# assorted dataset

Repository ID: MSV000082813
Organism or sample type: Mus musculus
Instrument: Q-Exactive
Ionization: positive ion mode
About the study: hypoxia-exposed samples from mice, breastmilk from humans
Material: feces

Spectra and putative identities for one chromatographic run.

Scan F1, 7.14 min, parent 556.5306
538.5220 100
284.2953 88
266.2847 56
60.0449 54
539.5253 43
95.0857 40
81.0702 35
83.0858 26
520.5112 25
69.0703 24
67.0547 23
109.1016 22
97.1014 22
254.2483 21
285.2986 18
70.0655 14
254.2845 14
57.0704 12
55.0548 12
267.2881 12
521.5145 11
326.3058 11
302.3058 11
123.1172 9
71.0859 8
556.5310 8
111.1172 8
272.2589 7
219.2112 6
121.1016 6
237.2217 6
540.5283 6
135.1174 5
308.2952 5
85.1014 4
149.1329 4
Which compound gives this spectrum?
Ion C34H70NO4+, likely [M+H]+ of C34H69NO4; structure open. Class: Sphingolipids.
Peak assignments: m/z 55.0548 C4H7+; m/z 57.0704 C4H9+; m/z 60.0449 C2H6NO+; m/z 67.0547 C5H7+; m/z 69.0703 C5H9+; m/z 70.0655 C4H8N+; m/z 71.0859 C5H11+; m/z 81.0702 C6H9+; m/z 83.0858 C6H11+; m/z 95.0857 C7H11+; m/z 97.1014 C7H13+; m/z 109.1016 C8H13+; m/z 111.1172 C8H15+; m/z 123.1172 C9H15+; m/z 135.1174 C10H15+; m/z 219.2112 C16H27+; m/z 237.2217 C16H29O+; m/z 254.2483 C16H32NO+; m/z 254.2845 C17H36N+; m/z 266.2847 C18H36N+; m/z 272.2589 C16H34NO2+; m/z 284.2953 C18H38NO+; m/z 302.3058 C18H40NO2+; m/z 326.3058 C20H40NO2+; m/z 520.5112 C34H66NO2+ (loss of 2 H2O); m/z 538.5220 C34H68NO3+ (loss of H2O); m/z 556.5310 precursor

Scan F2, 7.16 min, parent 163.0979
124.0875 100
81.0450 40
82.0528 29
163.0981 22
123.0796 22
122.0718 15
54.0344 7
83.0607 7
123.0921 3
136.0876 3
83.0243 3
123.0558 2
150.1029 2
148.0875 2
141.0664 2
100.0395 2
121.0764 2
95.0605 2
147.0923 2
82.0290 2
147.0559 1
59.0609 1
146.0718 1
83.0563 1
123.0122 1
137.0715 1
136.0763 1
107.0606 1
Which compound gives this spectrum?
The ion is C8H11N4+.
Peak assignments: m/z 54.0344 C3H4N+; m/z 81.0450 C4H5N2+ (loss of C4H6N2); m/z 83.0607 C4H7N2+ (loss of C4H4N2); m/z 122.0718 C6H8N3+ (loss of C2H3N); m/z 123.0796 C6H9N3+•; m/z 124.0875 C6H10N3+ (loss of C2HN); m/z 163.0981 precursor

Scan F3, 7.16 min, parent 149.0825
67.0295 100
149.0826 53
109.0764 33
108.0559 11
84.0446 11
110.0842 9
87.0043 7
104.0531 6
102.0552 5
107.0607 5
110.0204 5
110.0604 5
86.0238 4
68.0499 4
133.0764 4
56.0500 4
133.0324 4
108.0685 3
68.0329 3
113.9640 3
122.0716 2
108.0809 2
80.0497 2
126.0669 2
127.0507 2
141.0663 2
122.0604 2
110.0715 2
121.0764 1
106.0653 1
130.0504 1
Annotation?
The ion is C7H9N4+.
Possible structures for C7H8N4 [M+H]+ (probability): (2,6-dimethylpyrimidin-4-yl)cyanamide, Cc1cc(NC#N)nc(C)n1 0.08; Cc1nc(C)nc(CC#N)n1 (in silico) 0.03; something else 0.89
Peak assignments: m/z 67.0295 C3H3N2+ (loss of C4H6N2); m/z 107.0607 C6H7N2+ (loss of CH2N2); m/z 108.0559 C5H6N3+ (loss of C2H3N); m/z 109.0764 C6H9N2+ (loss of CN2); m/z 149.0826 precursor

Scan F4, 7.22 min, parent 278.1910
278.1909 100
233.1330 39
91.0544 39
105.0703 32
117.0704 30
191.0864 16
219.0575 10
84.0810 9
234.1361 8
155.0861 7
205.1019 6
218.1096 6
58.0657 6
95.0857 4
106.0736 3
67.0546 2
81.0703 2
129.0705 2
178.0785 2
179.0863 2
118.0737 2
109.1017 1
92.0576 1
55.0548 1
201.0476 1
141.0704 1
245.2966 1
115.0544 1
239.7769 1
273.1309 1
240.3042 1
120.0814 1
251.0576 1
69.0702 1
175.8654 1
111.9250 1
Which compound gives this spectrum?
Neutral formula C20H23N ([M+H]+); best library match Amitriptyline, SMILES CN(C)CCC=C1c2ccccc2CCc2ccccc21. Stereochemistry is not determined. Class: Benzenoids / Dibenzocycloheptenes.
Peak assignments: m/z 58.0657 C3H8N+ dimethyliminium; m/z 84.0810 C5H10N+; m/z 91.0544 C7H7+ benzyl/tropylium; m/z 105.0703 C8H9+; m/z 117.0704 C9H9+; m/z 129.0705 C10H9+; m/z 155.0861 C12H11+; m/z 179.0863 C14H11+ (loss of C6H13N); m/z 191.0864 C15H11+ (loss of C5H13N); m/z 205.1019 C16H13+ (piece *C=C1c2ccccc2CCc2ccccc21); m/z 218.1096 C17H14+•; m/z 233.1330 C18H17+ (loss of C2H7N); m/z 278.1909 precursor

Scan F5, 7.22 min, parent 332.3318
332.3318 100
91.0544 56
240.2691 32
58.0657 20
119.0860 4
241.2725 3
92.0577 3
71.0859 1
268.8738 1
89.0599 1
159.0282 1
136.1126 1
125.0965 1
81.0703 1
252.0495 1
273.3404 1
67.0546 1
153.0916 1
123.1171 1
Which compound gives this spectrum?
The ion is C23H42N+. Class: Benzene and substituted derivatives.
Peak assignments: m/z 58.0657 C3H8N+; m/z 91.0544 C7H7+; m/z 119.0860 C9H11+; m/z 240.2691 C16H34N+ (loss of C7H8); m/z 332.3318 precursor

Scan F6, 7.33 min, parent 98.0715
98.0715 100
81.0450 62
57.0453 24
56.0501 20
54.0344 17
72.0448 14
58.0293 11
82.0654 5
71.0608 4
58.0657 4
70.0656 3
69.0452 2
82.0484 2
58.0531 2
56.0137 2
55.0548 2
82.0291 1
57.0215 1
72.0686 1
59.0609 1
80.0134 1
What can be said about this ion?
The ion is C4H8N3+.
Peak assignments: m/z 54.0344 C3H4N+ (loss of CH4N2); m/z 56.0501 C3H6N+ (loss of CH2N2); m/z 57.0453 C2H5N2+ (loss of C2H3N); m/z 58.0657 C3H8N+ (loss of CN2); m/z 71.0608 C3H7N2+ (loss of HCN); m/z 81.0450 C4H5N2+ (loss of NH3); m/z 98.0715 precursor

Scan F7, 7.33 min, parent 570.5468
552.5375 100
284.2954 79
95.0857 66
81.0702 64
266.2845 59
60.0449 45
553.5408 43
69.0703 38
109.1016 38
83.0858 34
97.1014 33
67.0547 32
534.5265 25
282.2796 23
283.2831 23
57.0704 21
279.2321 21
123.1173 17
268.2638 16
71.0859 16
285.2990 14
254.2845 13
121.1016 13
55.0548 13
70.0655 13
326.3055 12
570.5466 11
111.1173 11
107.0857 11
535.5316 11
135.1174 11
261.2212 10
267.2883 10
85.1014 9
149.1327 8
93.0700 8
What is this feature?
Ion C35H72NO4+, likely [M+H]+ of C35H71NO4; structure open. Class: Sphingolipids.
Peak assignments: m/z 55.0548 C4H7+; m/z 57.0704 C4H9+; m/z 60.0449 C2H6NO+; m/z 67.0547 C5H7+; m/z 69.0703 C5H9+; m/z 70.0655 C4H8N+; m/z 71.0859 C5H11+; m/z 81.0702 C6H9+; m/z 83.0858 C6H11+; m/z 85.1014 C6H13+; m/z 93.0700 C7H9+; m/z 95.0857 C7H11+; m/z 97.1014 C7H13+; m/z 107.0857 C8H11+; m/z 109.1016 C8H13+; m/z 111.1173 C8H15+; m/z 123.1173 C9H15+; m/z 135.1174 C10H15+; m/z 149.1327 C11H17+; m/z 254.2845 C17H36N+; m/z 261.2212 C18H29O+; m/z 266.2845 C18H36N+; m/z 268.2638 C17H34NO+; m/z 279.2321 C18H31O2+; m/z 282.2796 C18H36NO+; m/z 284.2954 C18H38NO+; m/z 326.3055 C20H40NO2+; m/z 534.5265 C35H68NO2+ (loss of 2 H2O); m/z 552.5375 C35H70NO3+ (loss of H2O); m/z 570.5466 precursor

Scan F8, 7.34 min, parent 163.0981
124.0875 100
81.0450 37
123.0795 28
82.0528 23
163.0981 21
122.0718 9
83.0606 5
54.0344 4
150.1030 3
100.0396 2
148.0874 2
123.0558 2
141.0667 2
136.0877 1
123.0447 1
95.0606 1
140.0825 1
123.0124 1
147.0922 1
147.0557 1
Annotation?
The ion is C8H11N4+.
Peak assignments: m/z 54.0344 C3H4N+; m/z 81.0450 C4H5N2+ (loss of C4H6N2); m/z 83.0606 C4H7N2+ (loss of C4H4N2); m/z 122.0718 C6H8N3+ (loss of C2H3N); m/z 123.0795 C6H9N3+•; m/z 124.0875 C6H10N3+ (loss of C2HN); m/z 163.0981 precursor

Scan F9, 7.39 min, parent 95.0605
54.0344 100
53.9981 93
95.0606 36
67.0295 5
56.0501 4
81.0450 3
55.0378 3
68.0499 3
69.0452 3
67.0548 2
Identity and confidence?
The ion is C5H7N2+.
Peak assignments: m/z 54.0344 C3H4N+ (loss of C2H3N); m/z 56.0501 C3H6N+ (loss of C2HN); m/z 67.0295 C3H3N2+ (loss of C2H4); m/z 95.0606 precursor

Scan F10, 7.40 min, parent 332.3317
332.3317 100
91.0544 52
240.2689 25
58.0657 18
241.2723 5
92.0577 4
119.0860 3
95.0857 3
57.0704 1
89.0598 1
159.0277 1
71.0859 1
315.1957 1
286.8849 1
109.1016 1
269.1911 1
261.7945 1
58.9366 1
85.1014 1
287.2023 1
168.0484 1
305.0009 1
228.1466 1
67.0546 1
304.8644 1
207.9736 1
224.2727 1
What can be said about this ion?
Benzyl-dimethyl-tetradecylammonium, CCCCCCCCCCCCCC[N+](C)(C)Cc1ccccc1 or a close isomer (C23H42N, [M]+). Class: Benzene and substituted derivatives.
Possible structures for C23H42N [M]+ (probability): Benzyl-dimethyl-tetradecylammonium, CCCCCCCCCCCCCC[N+](C)(C)Cc1ccccc1 0.96; something else 0.04
Peak assignments: m/z 58.0657 C3H8N+; m/z 91.0544 C7H7+; m/z 95.0857 C7H11+; m/z 119.0860 C9H11+; m/z 240.2689 C16H34N+ (loss of C7H8); m/z 332.3317 precursor

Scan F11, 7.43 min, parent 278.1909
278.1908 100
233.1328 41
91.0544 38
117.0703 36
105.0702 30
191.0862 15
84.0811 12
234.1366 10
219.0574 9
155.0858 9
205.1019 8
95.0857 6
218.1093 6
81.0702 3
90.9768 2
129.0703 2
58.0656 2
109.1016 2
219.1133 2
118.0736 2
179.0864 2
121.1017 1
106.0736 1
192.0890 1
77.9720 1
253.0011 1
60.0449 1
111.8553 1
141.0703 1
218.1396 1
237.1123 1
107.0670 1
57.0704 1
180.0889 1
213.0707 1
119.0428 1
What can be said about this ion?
Amitriptyline, C20H23N, [M+H]+, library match (level 2). SMILES CN(C)CCC=C1c2ccccc2CCc2ccccc21 No standard was run, so an isomer is possible. Compound class: Dibenzocycloheptenes.
Peak assignments: m/z 58.0656 C3H8N+ dimethyliminium; m/z 84.0811 C5H10N+; m/z 91.0544 C7H7+ benzyl/tropylium; m/z 105.0702 C8H9+; m/z 117.0703 C9H9+; m/z 129.0703 C10H9+; m/z 155.0858 C12H11+; m/z 179.0864 C14H11+ (loss of C6H13N); m/z 191.0862 C15H11+ (loss of C5H13N); m/z 205.1019 C16H13+ (piece *C=C1c2ccccc2CCc2ccccc21); m/z 218.1093 C17H14+•; m/z 233.1328 C18H17+ (loss of C2H7N); m/z 278.1908 precursor

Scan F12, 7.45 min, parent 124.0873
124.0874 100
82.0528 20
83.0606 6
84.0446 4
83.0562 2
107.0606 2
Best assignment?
Ion C6H10N3+, likely [M+H]+ of C6H9N3; structure open.
Possible structures for C6H9N3 [M+H]+ (probability): Ampyzine, CN(C)c1cnccn1 0.11; 6-methyl-7,7a-dihydro-1H-imidazo[1,2-b]pyrazole, CC1=NN2C=CNC2C1 0.04; N-(2H-pyrimidin-1-yl)ethanimine, CC=NN1C=CC=NC1 0.04; something else 0.81
Peak assignments: m/z 83.0606 C4H7N2+ (loss of C2H3N); m/z 107.0606 C6H7N2+ (loss of NH3); m/z 124.0874 precursor

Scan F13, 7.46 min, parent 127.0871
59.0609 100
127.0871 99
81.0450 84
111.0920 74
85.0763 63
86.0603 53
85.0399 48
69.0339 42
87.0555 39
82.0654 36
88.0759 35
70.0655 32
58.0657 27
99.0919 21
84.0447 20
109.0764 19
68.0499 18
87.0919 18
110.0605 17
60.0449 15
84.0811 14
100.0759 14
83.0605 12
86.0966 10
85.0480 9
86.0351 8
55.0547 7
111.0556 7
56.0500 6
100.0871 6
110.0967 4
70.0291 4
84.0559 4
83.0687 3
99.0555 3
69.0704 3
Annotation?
The ion is C6H11N2O+.
Peak assignments: m/z 55.0547 C4H7+ (loss of C2H4N2O); m/z 56.0500 C3H6N+ (loss of C3H5NO); m/z 58.0657 C3H8N+ (loss of C3H3NO); m/z 59.0609 C2H7N2+ (loss of C4H4O); m/z 60.0449 C2H6NO+ (loss of C4H5N); m/z 68.0499 C4H6N+ (loss of C2H5NO); m/z 69.0339 C4H5O+ (loss of C2H6N2); m/z 70.0655 C4H8N+ (loss of C2H3NO); m/z 81.0450 C4H5N2+ (loss of C2H6O); m/z 82.0654 C5H8N+ (loss of CH3NO); m/z 83.0605 C4H7N2+ (loss of C2H4O); m/z 84.0447 C4H6NO+ (loss of C2H5N); m/z 84.0811 C5H10N+ (loss of HNCO); m/z 85.0399 C3H5N2O+ (loss of C3H6); m/z 85.0763 C4H9N2+ (loss of C2H2O); m/z 86.0603 C4H8NO+ (loss of C2H3N); m/z 87.0555 C3H7N2O+ (loss of C3H4); m/z 88.0759 C4H10NO+ (loss of C2HN); m/z 99.0919 C5H11N2+ (loss of CO); m/z 100.0759 C5H10NO+ (loss of HCN); m/z 109.0764 C6H9N2+ (loss of H2O); m/z 110.0605 C6H8NO+ (loss of NH3); m/z 111.0556 C5H7N2O+ (loss of CH4); m/z 127.0871 precursor

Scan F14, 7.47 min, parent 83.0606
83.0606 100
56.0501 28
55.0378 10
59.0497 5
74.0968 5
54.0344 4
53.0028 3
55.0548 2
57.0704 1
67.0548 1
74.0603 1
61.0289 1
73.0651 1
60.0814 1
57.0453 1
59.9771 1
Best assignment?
Ion C4H7N2+, likely [M+H]+ of C4H6N2; structure open.
Possible structures for C4H6N2 [M+H]+ (probability): 1-Methylimidazole, Cn1ccnc1 0.36; 4-methylimidazole, Cc1cnc[nH]1 0.07; something else 0.57
Peak assignments: m/z 54.0344 C3H4N+ (loss of CH3N); m/z 56.0501 C3H6N+ (loss of HCN); m/z 83.0606 precursor

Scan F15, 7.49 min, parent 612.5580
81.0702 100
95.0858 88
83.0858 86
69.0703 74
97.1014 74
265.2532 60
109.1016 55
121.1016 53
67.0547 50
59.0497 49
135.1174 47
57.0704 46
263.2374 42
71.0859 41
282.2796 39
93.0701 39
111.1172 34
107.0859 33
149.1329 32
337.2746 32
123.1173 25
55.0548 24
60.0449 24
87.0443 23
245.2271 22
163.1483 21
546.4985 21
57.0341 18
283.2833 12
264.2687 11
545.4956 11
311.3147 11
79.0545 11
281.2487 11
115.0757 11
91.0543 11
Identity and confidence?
The ion is best explained as C37H74NO5+.
Peak assignments: m/z 55.0548 C4H7+; m/z 57.0341 C3H5O+; m/z 57.0704 C4H9+; m/z 59.0497 C3H7O+; m/z 67.0547 C5H7+; m/z 69.0703 C5H9+; m/z 71.0859 C5H11+; m/z 79.0545 C6H7+; m/z 81.0702 C6H9+; m/z 83.0858 C6H11+; m/z 87.0443 C4H7O2+; m/z 91.0543 C7H7+; m/z 93.0701 C7H9+; m/z 95.0858 C7H11+; m/z 97.1014 C7H13+; m/z 107.0859 C8H11+; m/z 109.1016 C8H13+; m/z 111.1172 C8H15+; m/z 115.0757 C6H11O2+; m/z 123.1173 C9H15+; m/z 135.1174 C10H15+; m/z 149.1329 C11H17+; m/z 163.1483 C12H19+; m/z 245.2271 C18H29+; m/z 263.2374 C18H31O+; m/z 264.2687 C18H34N+; m/z 265.2532 C18H33O+; m/z 281.2487 C18H33O2+; m/z 282.2796 C18H36NO+; m/z 545.4956 C36H65O3+ (loss of CH9NO2)

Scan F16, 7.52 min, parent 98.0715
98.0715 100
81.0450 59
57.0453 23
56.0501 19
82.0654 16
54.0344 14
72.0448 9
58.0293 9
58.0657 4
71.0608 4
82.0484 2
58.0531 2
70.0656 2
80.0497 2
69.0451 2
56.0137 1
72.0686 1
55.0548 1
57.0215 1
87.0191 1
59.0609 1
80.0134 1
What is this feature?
The ion is C4H8N3+.
Peak assignments: m/z 54.0344 C3H4N+ (loss of CH4N2); m/z 56.0501 C3H6N+ (loss of CH2N2); m/z 57.0453 C2H5N2+ (loss of C2H3N); m/z 58.0657 C3H8N+ (loss of CN2); m/z 71.0608 C3H7N2+ (loss of HCN); m/z 81.0450 C4H5N2+ (loss of NH3); m/z 98.0715 precursor

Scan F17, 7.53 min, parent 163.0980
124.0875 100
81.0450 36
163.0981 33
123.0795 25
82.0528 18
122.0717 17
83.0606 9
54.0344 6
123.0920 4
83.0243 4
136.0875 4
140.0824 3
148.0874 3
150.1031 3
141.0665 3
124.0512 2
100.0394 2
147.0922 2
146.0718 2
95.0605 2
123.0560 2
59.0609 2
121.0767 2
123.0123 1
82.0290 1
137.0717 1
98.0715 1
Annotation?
The ion is C8H11N4+.
Peak assignments: m/z 54.0344 C3H4N+; m/z 81.0450 C4H5N2+ (loss of C4H6N2); m/z 83.0606 C4H7N2+ (loss of C4H4N2); m/z 122.0717 C6H8N3+ (loss of C2H3N); m/z 123.0795 C6H9N3+•; m/z 123.0920 C7H11N2+ (loss of CN2); m/z 124.0875 C6H10N3+ (loss of C2HN); m/z 163.0981 precursor

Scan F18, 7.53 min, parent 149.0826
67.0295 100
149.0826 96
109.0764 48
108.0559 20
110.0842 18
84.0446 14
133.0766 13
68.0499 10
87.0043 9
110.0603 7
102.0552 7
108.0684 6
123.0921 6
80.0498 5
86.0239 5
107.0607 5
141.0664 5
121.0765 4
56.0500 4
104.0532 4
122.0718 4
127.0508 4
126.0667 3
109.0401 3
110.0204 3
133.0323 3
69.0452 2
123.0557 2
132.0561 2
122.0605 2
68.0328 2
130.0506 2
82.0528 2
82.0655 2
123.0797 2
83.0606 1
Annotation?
The ion is C7H9N4+.
Possible structures for C7H8N4 [M+H]+ (probability): (2,6-dimethylpyrimidin-4-yl)cyanamide, Cc1cc(NC#N)nc(C)n1 0.08; Cc1nc(C)nc(CC#N)n1 (in silico) 0.03; something else 0.89
Peak assignments: m/z 56.0500 C3H6N+ (loss of C4H3N3); m/z 67.0295 C3H3N2+ (loss of C4H6N2); m/z 68.0499 C4H6N+ (loss of C3H3N3); m/z 80.0498 C5H6N+ (loss of C2H3N3); m/z 107.0607 C6H7N2+ (loss of CH2N2); m/z 108.0559 C5H6N3+ (loss of C2H3N); m/z 109.0764 C6H9N2+ (loss of CN2); m/z 149.0826 precursor
